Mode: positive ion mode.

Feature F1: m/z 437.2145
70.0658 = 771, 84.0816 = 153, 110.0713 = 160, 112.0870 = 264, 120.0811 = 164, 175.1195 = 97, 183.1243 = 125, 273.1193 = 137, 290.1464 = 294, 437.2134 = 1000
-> Ion C19H29N6O6+, likely [M+H]+ of C19H28N6O6; structure open. Likely class: Polypeptides. Confidence 0.98. tR 4.9 min.
Candidates for C19H28N6O6 [M+H]+, with the chance of each: Arg-Asp-Phe, NC(N)=NCCCC(N)C(=O)NC(CC(=O)O)C(=O)NC(Cc1ccccc1)C(=O)O 56% | none of these 44%
Peak assignments: m/z 70.0658 C4H8N+ | m/z 84.0816 C5H10N+ | m/z 110.0713 C5H8N3+ | m/z 112.0870 C5H10N3+ | m/z 120.0811 C8H10N+ | m/z 175.1195 C6H15N4O2+ | m/z 183.1243 C8H15N4O+ | m/z 273.1193 C10H17N4O5+ | m/z 290.1464 C10H20N5O5+ | m/z 437.2134 C19H29N6O6+ precursor

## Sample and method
Instrument: Q Exactive
Extract: methanol
Medium: SY
Run type: medium control
Dataset: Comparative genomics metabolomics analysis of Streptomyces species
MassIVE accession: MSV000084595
